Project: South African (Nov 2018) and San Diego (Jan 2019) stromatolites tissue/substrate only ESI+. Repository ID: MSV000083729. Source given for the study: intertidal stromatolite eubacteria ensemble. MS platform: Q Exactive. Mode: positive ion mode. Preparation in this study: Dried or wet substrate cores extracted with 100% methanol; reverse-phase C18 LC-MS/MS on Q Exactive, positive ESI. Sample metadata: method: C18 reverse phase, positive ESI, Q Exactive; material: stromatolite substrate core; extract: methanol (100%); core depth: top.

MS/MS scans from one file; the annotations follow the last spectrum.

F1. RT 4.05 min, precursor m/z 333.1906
m/z 83.0493 (I=61) [C5H7O+], m/z 101.0597 (I=49) [C5H9O2+], m/z 115.0754 (I=100) [C6H11O2+], m/z 119.0702 (I=2), m/z 133.0856 (I=8) [C6H13O3+]
m/z 183.1016 (I=3)
F2. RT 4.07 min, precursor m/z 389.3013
m/z 84.0603 (I=3), m/z 86.0600 (I=11) [C4H8NO+], m/z 96.8910 (I=3), m/z 102.0549 (I=7) [C4H8NO2+], m/z 113.0709 (I=100) [C5H9N2O+]
m/z 114.0550 (I=40) [C5H8NO2+], m/z 117.8732 (I=4), m/z 131.0816 (I=35) [C5H11N2O2+], m/z 132.0653 (I=7) [C5H10NO3+], m/z 149.1327 (I=4) [C11H17+]
m/z 155.0818 (I=9) [C7H11N2O2+], m/z 173.0916 (I=5) [C7H13N2O3+], m/z 335.2711 (I=10), m/z 353.2791 (I=28) [C20H37N2O3+ loss of 2 H2O], m/z 371.2897 (I=13) [C20H39N2O4+ loss of H2O]
F3. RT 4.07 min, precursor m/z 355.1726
m/z 141.0520 (I=4) [C5H10NaO3+], m/z 237.1096 (I=46) [C11H18NaO4+ loss of C5H10O3], m/z 241.1045 (I=24) [C10H18NaO5+ loss of C6H10O2], m/z 355.1726 (I=100) [C16H28NaO7+ (precursor)]
F4. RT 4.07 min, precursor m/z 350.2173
m/z 83.0492 (I=47) [C5H7O+], m/z 101.0597 (I=47) [C5H9O2+], m/z 115.0753 (I=100) [C6H11O2+], m/z 119.0702 (I=4) [C5H11O3+], m/z 133.0858 (I=14) [C6H13O3+]
m/z 183.1014 (I=8) [C10H15O3+ loss of C6H17NO4], m/z 201.1120 (I=6) [C10H17O4+ loss of C6H15NO3], m/z 215.1278 (I=8) [C11H19O4+ loss of C5H13NO3], m/z 233.1383 (I=6) [C11H21O5+ loss of C5H11NO2]
F5. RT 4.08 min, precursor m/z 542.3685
m/z 100.1121 (I=4) [C6H14N+], m/z 144.1019 (I=9) [C7H14NO2+], m/z 165.1272 (I=5) [C11H17O+], m/z 191.1428 (I=2), m/z 236.1492 (I=54) [C10H22NO5+]
m/z 289.2160 (I=8) [C19H29O2+], m/z 506.3469 (I=14) [C29H48NO6+ loss of 2 H2O], m/z 524.3577 (I=100) [C29H50NO7+ loss of H2O], m/z 542.3681 (I=43) [C29H52NO8+ (precursor)]
F6. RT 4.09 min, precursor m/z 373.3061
m/z 115.0865 (I=100) [C5H11N2O+], m/z 116.0705 (I=9) [C5H10NO2+], m/z 133.0970 (I=3), m/z 141.0658 (I=2), m/z 319.2748 (I=4)
m/z 337.2845 (I=11) [C20H37N2O2+ loss of 2 H2O], m/z 355.2955 (I=12) [C20H39N2O3+ loss of H2O], m/z 356.2793 (I=2), m/z 373.3064 (I=8) [C20H41N2O4+ (precursor)]
F7. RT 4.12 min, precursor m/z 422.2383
m/z 83.0492 (I=100) [C5H7O+], m/z 87.0441 (I=17) [C4H7O2+], m/z 101.0597 (I=56) [C5H9O2+], m/z 105.0547 (I=4) [C4H9O3+], m/z 115.0753 (I=36) [C6H11O2+]
m/z 119.0703 (I=10) [C5H11O3+], m/z 133.0860 (I=5) [C6H13O3+], m/z 155.0701 (I=6) [C8H11O3+], m/z 169.0858 (I=26) [C9H13O3+], m/z 173.0807 (I=3)
m/z 183.1014 (I=6) [C10H15O3+], m/z 187.0962 (I=9) [C9H15O4+], m/z 201.1120 (I=11) [C10H17O4+], m/z 215.1281 (I=3), m/z 219.1227 (I=10) [C10H19O5+]
m/z 273.1335 (I=2), m/z 287.1488 (I=3), m/z 319.1740 (I=4)
F8. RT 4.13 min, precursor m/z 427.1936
m/z 83.0487 (I=1), m/z 83.9835 (I=1), m/z 122.9918 (I=1), m/z 127.0363 (I=1), m/z 141.0521 (I=1)
m/z 195.0621 (I=2) [C8H12NaO4+], m/z 209.0783 (I=6) [C9H14NaO4+], m/z 213.0728 (I=5) [C8H14NaO5+], m/z 223.0939 (I=27) [C10H16NaO4+], m/z 227.0888 (I=27) [C9H16NaO5+]
m/z 234.9314 (I=1), m/z 237.1094 (I=6) [C11H18NaO4+ loss of C8H14O5], m/z 309.1308 (I=12) [C14H22NaO6+ loss of C5H10O3], m/z 313.1253 (I=9) [C13H22NaO7+ loss of C6H10O2], m/z 323.1460 (I=28) [C15H24NaO6+ loss of C4H8O3]
m/z 327.1419 (I=7) [C14H24NaO7+ loss of C5H8O2], m/z 355.0816 (I=1), m/z 356.0886 (I=1), m/z 386.0988 (I=2), m/z 427.1935 (I=100) [C19H32NaO9+ (precursor)]
F9. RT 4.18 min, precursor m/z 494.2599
m/z 83.0492 (I=100) [C5H7O+], m/z 87.0441 (I=53) [C4H7O2+], m/z 101.0597 (I=63) [C5H9O2+], m/z 105.0546 (I=7) [C4H9O3+], m/z 115.0754 (I=7) [C6H11O2+]
m/z 119.0702 (I=23) [C5H11O3+], m/z 155.0702 (I=85) [C8H11O3+], m/z 169.0858 (I=47) [C9H13O3+], m/z 173.0808 (I=26) [C8H13O4+], m/z 187.0963 (I=20) [C9H15O4+]
m/z 191.0914 (I=5) [C8H15O5+], m/z 201.1119 (I=9) [C10H17O4+], m/z 205.1069 (I=12) [C9H17O5+], m/z 219.1228 (I=6) [C10H19O5+], m/z 241.1063 (I=3)
m/z 255.1227 (I=9) [C13H19O5+], m/z 259.1175 (I=10) [C12H19O6+], m/z 273.1335 (I=18) [C13H21O6+], m/z 287.1493 (I=5) [C14H23O6+], m/z 291.1444 (I=4)
m/z 305.1593 (I=13) [C14H25O7+ loss of C8H15NO4], m/z 391.1961 (I=4)
F10. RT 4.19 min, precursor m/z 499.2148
m/z 109.0260 (I=1), m/z 127.0364 (I=1) [C4H8NaO3+], m/z 195.0625 (I=7) [C8H12NaO4+], m/z 209.0783 (I=20) [C9H14NaO4+], m/z 213.0732 (I=12) [C8H14NaO5+]
m/z 223.0940 (I=9) [C10H16NaO4+], m/z 227.0889 (I=3) [C9H16NaO5+], m/z 281.0992 (I=1), m/z 295.1150 (I=16) [C13H20NaO6+], m/z 299.1100 (I=16) [C12H20NaO7+]
m/z 309.1307 (I=31) [C14H22NaO6+ loss of C8H14O5], m/z 313.1254 (I=12) [C13H22NaO7+ loss of C9H14O4], m/z 385.1472 (I=1), m/z 395.1676 (I=19) [C18H28NaO8+ loss of C4H8O3], m/z 399.1621 (I=6) [C17H28NaO9+ loss of C5H8O2]
m/z 499.2145 (I=100) [C22H36NaO11+ (precursor)]
F11. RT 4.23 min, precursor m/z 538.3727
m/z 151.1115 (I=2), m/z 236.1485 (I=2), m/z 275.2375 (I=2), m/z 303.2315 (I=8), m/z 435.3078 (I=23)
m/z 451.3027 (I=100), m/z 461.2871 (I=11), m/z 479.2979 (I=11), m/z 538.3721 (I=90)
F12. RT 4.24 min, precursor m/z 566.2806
m/z 87.0441 (I=30) [C4H7O2+], m/z 101.0597 (I=11) [C5H9O2+], m/z 119.0703 (I=11) [C5H11O3+], m/z 155.0702 (I=100) [C8H11O3+], m/z 173.0808 (I=21) [C8H13O4+]
m/z 187.0964 (I=4) [C9H15O4+], m/z 191.0912 (I=3), m/z 205.1070 (I=11) [C9H17O5+], m/z 241.1070 (I=12) [C12H17O5+], m/z 259.1176 (I=20) [C12H19O6+]
m/z 273.1335 (I=2), m/z 291.1436 (I=12) [C13H23O7+], m/z 345.1548 (I=8) [C16H25O8+], m/z 377.1806 (I=6) [C17H29O9+ loss of C8H15NO4]
F13. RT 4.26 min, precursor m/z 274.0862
m/z 217.0890 (I=1), m/z 246.0913 (I=40) [C17H12NO+ loss of CO], m/z 257.0837 (I=1), m/z 274.0862 (I=100) [C18H12NO2+ (precursor)]
F14. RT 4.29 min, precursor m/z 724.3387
m/z 84.0151 (I=2), m/z 87.0441 (I=16) [C4H7O2+], m/z 110.0431 (I=2), m/z 155.0702 (I=100) [C8H11O3+], m/z 173.0810 (I=13) [C8H13O4+]
m/z 191.0906 (I=3), m/z 241.1075 (I=18) [C12H17O5+], m/z 242.8823 (I=3), m/z 259.1174 (I=20) [C12H19O6+], m/z 277.1270 (I=5) [C12H21O7+]
m/z 301.9524 (I=3), m/z 327.1423 (I=5), m/z 345.1548 (I=16) [C16H25O8+], m/z 497.6814 (I=3), m/z 655.4921 (I=3)
F15. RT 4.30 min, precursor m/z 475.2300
m/z 87.8613 (I=2), m/z 93.0699 (I=4) [C7H9+], m/z 107.0858 (I=2) [C8H11+], m/z 149.0581 (I=3) [C7H10NaO2+], m/z 151.0818 (I=2)
m/z 187.0539 (I=2), m/z 210.1400 (I=2), m/z 218.1272 (I=4), m/z 275.1615 (I=5) [C15H24NaO3+], m/z 309.1850 (I=2) [C21H25O2+ loss of C3H11NaO6]
m/z 337.1775 (I=5) [C20H26NaO3+ loss of C4H10O5], m/z 355.1867 (I=11) [C20H28NaO4+ loss of C4H8O4], m/z 369.2046 (I=5), m/z 371.1829 (I=8) [C20H28NaO5+ loss of C4H8O3], m/z 397.2002 (I=13)
m/z 415.2093 (I=41) [C22H32NaO6+ loss of C2H4O2], m/z 457.2204 (I=8) [C24H34NaO7+ loss of H2O], m/z 475.2299 (I=100) [C24H36NaO8+ (precursor)]
F16. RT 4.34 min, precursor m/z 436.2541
m/z 83.0492 (I=100) [C5H7O+], m/z 87.0441 (I=7) [C4H7O2+], m/z 101.0597 (I=47) [C5H9O2+], m/z 115.0753 (I=62) [C6H11O2+], m/z 119.0700 (I=3)
m/z 133.0859 (I=7) [C6H13O3+], m/z 169.0859 (I=13) [C9H13O3+], m/z 183.1015 (I=12) [C10H15O3+], m/z 187.0965 (I=7) [C9H15O4+], m/z 201.1116 (I=5) [C10H17O4+]
m/z 215.1280 (I=11) [C11H19O4+], m/z 233.1387 (I=5) [C11H21O5+], m/z 287.1498 (I=3)
F17. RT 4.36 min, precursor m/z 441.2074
m/z 76.9670 (I=1), m/z 92.0986 (I=1), m/z 92.1042 (I=1), m/z 123.0416 (I=1), m/z 141.0518 (I=3) [C5H10NaO3+]
m/z 209.0780 (I=8) [C9H14NaO4+], m/z 223.0941 (I=18) [C10H16NaO4+], m/z 227.0891 (I=16) [C9H16NaO5+], m/z 232.0901 (I=1), m/z 237.1099 (I=20) [C11H18NaO4+]
m/z 241.1043 (I=16) [C10H18NaO5+], m/z 323.1463 (I=38) [C15H24NaO6+ loss of C5H10O3], m/z 327.1410 (I=14) [C14H24NaO7+ loss of C6H10O2], m/z 337.1606 (I=3), m/z 341.1568 (I=3) [C15H26NaO7+ loss of C5H8O2]
m/z 381.2213 (I=4), m/z 441.2081 (I=100) [C20H34NaO9+ (precursor)]
F18. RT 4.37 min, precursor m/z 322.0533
m/z 200.0160 (I=1) [C11H6NOS+ loss of C7H6O2], m/z 207.0804 (I=1) [C15H11O+ loss of C3HNO2S], m/z 217.0884 (I=2), m/z 232.0763 (I=1), m/z 233.0835 (I=3) [C16H11NO+•]
m/z 234.0911 (I=4) [C16H12NO+ loss of C2O2S], m/z 245.0839 (I=2), m/z 246.0914 (I=2) [C17H12NO+ loss of CO2S], m/z 248.0526 (I=1) [C16H10NS+ loss of C2H2O3], m/z 260.0497 (I=1)
m/z 260.0731 (I=1), m/z 261.0789 (I=3) [C17H11NO2+•], m/z 266.0631 (I=2) [C16H12NOS+ loss of C2O2], m/z 273.0784 (I=20) [C18H11NO2+•], m/z 274.0855 (I=5) [C18H12NO2+ loss of OS]
m/z 275.0411 (I=1), m/z 276.0475 (I=13) [C17H10NOS+ loss of CH2O2], m/z 277.0542 (I=2), m/z 278.0626 (I=5) [C17H12NOS+ loss of CO2], m/z 294.0587 (I=3) [C17H12NO2S+ loss of CO]
m/z 304.0427 (I=6) [C18H10NO2S+ loss of H2O], m/z 322.0532 (I=100) [C18H12NO3S+ (precursor)]
F19. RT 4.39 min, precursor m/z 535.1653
m/z 107.0492 (I=7) [C7H7O+], m/z 155.0701 (I=4), m/z 274.0870 (I=5) [C18H12NO2+], m/z 361.1339 (I=16) [C25H17N2O+ loss of C10H6O3], m/z 362.1153 (I=8)
m/z 372.1268 (I=6), m/z 383.1190 (I=7) [C27H15N2O+ loss of C8H8O3], m/z 385.1316 (I=29), m/z 389.1314 (I=6) [C31H17+ loss of C4H6N2O4], m/z 390.1124 (I=68) [C26H16NO3+ loss of C9H7NO]
m/z 395.1198 (I=9), m/z 396.1242 (I=7) [C25H18NO4+ loss of C10H5N], m/z 401.1292 (I=13) [C27H17N2O2+ loss of C8H6O2], m/z 412.1212 (I=14) [C28H16N2O2+•], m/z 413.1280 (I=100) [C28H17N2O2+ loss of C7H6O2]
m/z 428.1186 (I=4), m/z 429.1241 (I=35) [C28H17N2O3+ loss of C7H6O], m/z 441.1233 (I=93) [C29H17N2O3+ loss of C6H6O], m/z 479.1736 (I=41) [C33H23N2O2+ loss of C2O2], m/z 507.1701 (I=84) [C34H23N2O3+ loss of CO]
m/z 507.2418 (I=7), m/z 535.1655 (I=73) [C35H23N2O4+ (precursor)]
F20. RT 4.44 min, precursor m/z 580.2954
m/z 83.0492 (I=73) [C5H7O+], m/z 87.0441 (I=35) [C4H7O2+], m/z 101.0597 (I=40) [C5H9O2+], m/z 115.0754 (I=5) [C6H11O2+], m/z 119.0704 (I=11) [C5H11O3+]
m/z 155.0701 (I=100) [C8H11O3+], m/z 169.0858 (I=35) [C9H13O3+], m/z 173.0808 (I=24) [C8H13O4+], m/z 187.0960 (I=13) [C9H15O4+], m/z 191.0913 (I=6) [C8H15O5+]
m/z 201.1119 (I=4) [C10H17O4+], m/z 205.1069 (I=9) [C9H17O5+], m/z 219.1233 (I=6) [C10H19O5+], m/z 241.1067 (I=7) [C12H17O5+], m/z 255.1225 (I=9) [C13H19O5+]
m/z 259.1169 (I=15) [C12H19O6+], m/z 262.2243 (I=10), m/z 273.1323 (I=12) [C13H21O6+], m/z 291.1422 (I=7), m/z 305.1580 (I=7)
m/z 354.2734 (I=5), m/z 391.1962 (I=6) [C18H31O9+ loss of C8H15NO4]
F21. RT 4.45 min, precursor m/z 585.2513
m/z 79.0543 (I=2) [C6H7+], m/z 81.0702 (I=3) [C6H9+], m/z 107.0853 (I=3) [C8H11+], m/z 191.0000 (I=3), m/z 195.0626 (I=14) [C8H12NaO4+]
m/z 209.0781 (I=21) [C9H14NaO4+], m/z 213.0732 (I=12) [C8H14NaO5+], m/z 223.0940 (I=5) [C10H16NaO4+], m/z 281.0992 (I=8) [C12H18NaO6+], m/z 295.1153 (I=29) [C13H20NaO6+]
m/z 299.1104 (I=10) [C12H20NaO7+], m/z 309.1306 (I=17) [C14H22NaO6+], m/z 310.9607 (I=2), m/z 313.1274 (I=6) [C15H21O7+], m/z 381.1528 (I=9)
m/z 385.1476 (I=5) [C16H26NaO9+], m/z 395.1667 (I=12) [C18H28NaO8+ loss of C8H14O5], m/z 399.1630 (I=11) [C17H28NaO9+ loss of C9H14O4], m/z 481.2036 (I=7) [C22H34NaO10+ loss of C4H8O3], m/z 485.1995 (I=3) [C21H34NaO11+ loss of C5H8O2]
m/z 567.4083 (I=8), m/z 585.2510 (I=100) [C26H42NaO13+ (precursor)]
F22. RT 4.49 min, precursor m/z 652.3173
m/z 87.0441 (I=20) [C4H7O2+], m/z 101.0597 (I=7) [C5H9O2+], m/z 119.0701 (I=6) [C5H11O3+], m/z 155.0701 (I=100) [C8H11O3+], m/z 173.0809 (I=15) [C8H13O4+]
m/z 187.0966 (I=4) [C9H15O4+], m/z 191.0915 (I=2), m/z 205.1072 (I=7) [C9H17O5+], m/z 241.1069 (I=12) [C12H17O5+], m/z 259.1176 (I=18) [C12H19O6+]
m/z 291.1438 (I=6) [C13H23O7+], m/z 345.1537 (I=10) [C16H25O8+], m/z 377.1803 (I=4) [C17H29O9+]
F23. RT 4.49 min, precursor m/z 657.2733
m/z 96.8986 (I=2), m/z 195.0629 (I=26) [C8H12NaO4+], m/z 209.0783 (I=11) [C9H14NaO4+], m/z 213.0731 (I=11) [C8H14NaO5+], m/z 239.7292 (I=2)
m/z 281.0993 (I=35) [C12H18NaO6+], m/z 295.1152 (I=26) [C13H20NaO6+], m/z 299.1102 (I=14) [C12H20NaO7+], m/z 367.1372 (I=7), m/z 381.1527 (I=24)
m/z 385.1461 (I=10) [C16H26NaO9+], m/z 394.8470 (I=2), m/z 467.1885 (I=13) [C21H32NaO10+ loss of C8H14O5], m/z 471.1827 (I=10) [C20H32NaO11+ loss of C9H14O4], m/z 545.6973 (I=2)
m/z 553.2256 (I=10), m/z 557.2231 (I=4) [C26H37O13+ loss of C3H9NaO2], m/z 641.9547 (I=2), m/z 657.2733 (I=100) [C29H46NaO15+ (precursor)]
F24. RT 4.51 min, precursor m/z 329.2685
m/z 79.0544 (I=18) [C6H7+], m/z 81.0700 (I=64) [C6H9+], m/z 83.0857 (I=46) [C6H11+], m/z 93.0699 (I=29) [C7H9+], m/z 95.0855 (I=51) [C7H11+]
m/z 97.0648 (I=21) [C6H9O+], m/z 97.1012 (I=39) [C7H13+], m/z 107.0855 (I=32) [C8H11+], m/z 109.1012 (I=32) [C8H13+], m/z 111.0804 (I=13) [C7H11O+]
m/z 111.1168 (I=11) [C8H15+], m/z 121.1012 (I=100) [C9H13+], m/z 123.1168 (I=32) [C9H15+], m/z 125.0961 (I=8) [C8H13O+], m/z 135.1168 (I=84) [C10H15+ loss of C9H22O4]
m/z 137.1324 (I=22) [C10H17+ loss of C9H20O4], m/z 149.1326 (I=40) [C11H17+ loss of C8H20O4], m/z 163.1481 (I=20) [C12H19+ loss of C7H18O4], m/z 219.2108 (I=87) [C16H27+ loss of C3H10O4], m/z 237.2214 (I=69) [C16H29O+ loss of C3H8O3]
m/z 268.2636 (I=24), m/z 311.2580 (I=68) [C19H35O3+ loss of H2O]
F25. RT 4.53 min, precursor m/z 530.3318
m/z 81.0700 (I=43) [C6H9+], m/z 91.0542 (I=37) [C7H7+], m/z 93.0699 (I=43) [C7H9+], m/z 95.0855 (I=45) [C7H11+], m/z 105.0699 (I=54) [C8H9+]
m/z 107.0856 (I=35) [C8H11+], m/z 119.0855 (I=57) [C9H11+], m/z 121.1011 (I=49) [C9H13+], m/z 133.1011 (I=58) [C10H13+], m/z 135.1167 (I=40) [C10H15+]
m/z 145.1012 (I=31) [C11H13+], m/z 147.1167 (I=55) [C11H15+], m/z 149.1324 (I=33) [C11H17+], m/z 159.1168 (I=45) [C12H15+], m/z 161.1324 (I=96) [C12H17+]
m/z 171.1168 (I=41) [C13H15+], m/z 173.1324 (I=35) [C13H17+], m/z 175.1481 (I=70) [C13H19+], m/z 185.1324 (I=31) [C14H17+], m/z 241.1951 (I=88) [C18H25+]
m/z 259.2057 (I=100) [C18H27O+], m/z 351.2528 (I=31) [C21H35O4+ loss of C6H13NO5]

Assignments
F1 (333.1906): C16H29O7+; most likely C16H28O7 as [M+H]+. No structure assigned. Likely class: Fatty Acyls.
F2 (389.3013): C20H41N2O5+; most likely C20H40N2O5 as [M+H]+. No structure assigned. Likely class: Carboxylic acids and derivatives.
F3 (355.1726): C16H28NaO7+; most likely C16H28O7 as [M+Na]+. No structure assigned.
Structure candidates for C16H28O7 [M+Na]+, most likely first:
- COC(=O)C(OC(=O)C(OC(=O)C(O)C(C)C)C(C)C)C(C)C 0.09
- CCCCC(O)C(=O)OC(=O)C(CCC)OC(=O)C(O)C(C)C 0.03
- something else 0.88
F4 (350.2173): C16H32NO7+; most likely C16H28O7 as [M+NH4]+. No structure assigned.
F5 (542.3685): Best ion formula, uncertain: C29H52NO8+.
F6 (373.3061): C20H41N2O4+; most likely C20H40N2O4 as [M+H]+. No structure assigned. Likely class: Carboxylic acids and derivatives.
F7 (422.2383): C19H36NO9+; most likely C19H32O9 as [M+NH4]+. No structure assigned.
F8 (427.1936): C19H32NaO9+; most likely C19H32O9 as [M+Na]+. No structure assigned.
F9 (494.2599): C22H40NO11+; most likely C22H36O11 as [M+NH4]+. No structure assigned. Likely class: Carboxylic acids and derivatives.
F10 (499.2148): C22H36NaO11+; most likely C22H36O11 as [M+Na]+. No structure assigned.
F11 (538.3727): No confident match or formula.
F12 (566.2806): C25H44NO13+; most likely C25H40O13 as [M+NH4]+. No structure assigned. Likely class: Carboxylic acids and derivatives.
Structure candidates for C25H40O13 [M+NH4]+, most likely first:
- COC(=O)CC(C)OC(=O)CC(C)OC(=O)CC(C)OC(=O)CC(C)OC(=O)CC(C)OC(=O)CC(C)O (in silico) 0.16
- something else 0.84
F13 (274.0862): The ion is C18H12NO2+.
F14 (724.3387): C32H54NO17+; most likely C32H50O17 as [M+NH4]+. No structure assigned. Likely class: Carboxylic acids and derivatives.
Structure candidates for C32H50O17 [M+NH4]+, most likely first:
- CC(O)CC(=O)OC(C)CC(=O)OC(C)CC(=O)OC(C)CC(=O)OC(C)CC(=O)OC(C)CC(=O)OC(C)CC(=O)OC(C)CC(=O)O (in silico) 0.24
- something else 0.76
F15 (475.2300): C24H36NaO8+; most likely C24H36O8 as [M+Na]+. No structure assigned. Likely class: Prenol lipids.
F16 (436.2541): C20H38NO9+; most likely C20H34O9 as [M+NH4]+. No structure assigned.
F17 (441.2074): C20H34NaO9+; most likely C20H34O9 as [M+Na]+. No structure assigned.
F18 (322.0533): C18H12NO3S+; most likely C18H11NO3S as [M+H]+. No structure assigned.
F19 (535.1653): C35H23N2O4+; most likely C35H22N2O4 as [M+H]+. No structure assigned.
Structure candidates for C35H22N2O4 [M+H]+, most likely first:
- O=C1C(=Cc2ccc(O)cc2)c2[nH]c3ccccc3c2C1=C1C(=O)C(c2ccc(O)cc2)c2[nH]c3ccccc3c21 (in silico) 0.14
- something else 0.86
F20 (580.2954): C26H46NO13+; most likely C26H42O13 as [M+NH4]+. No structure assigned. Likely class: Carboxylic acids and derivatives.
F21 (585.2513): C26H42NaO13+; most likely C26H42O13 as [M+Na]+. No structure assigned.
F22 (652.3173): C29H50NO15+; most likely C29H46O15 as [M+NH4]+. No structure assigned. Likely class: Carboxylic acids and derivatives.
Structure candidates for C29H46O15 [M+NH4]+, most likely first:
- COC(=O)CC(C)OC(=O)CC(C)OC(=O)CC(C)OC(=O)CC(C)OC(=O)CC(C)OC(=O)CC(C)OC(=O)CC(C)O (in silico) 0.15
- something else 0.85
F23 (657.2733): C29H46NaO15+; most likely C29H46O15 as [M+Na]+. No structure assigned. Likely class: Carboxylic acids and derivatives.
Structure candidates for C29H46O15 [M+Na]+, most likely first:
- COC(=O)CC(C)OC(=O)CC(C)OC(=O)CC(C)OC(=O)CC(C)OC(=O)CC(C)OC(=O)CC(C)OC(=O)CC(C)O (in silico) 0.18
- something else 0.82
F24 (329.2685): The ion is C19H37O4+. Likely class: Glycerolipids.
F25 (530.3318): C27H48NO9+; most likely C27H44O9 as [M+NH4]+. No structure assigned.
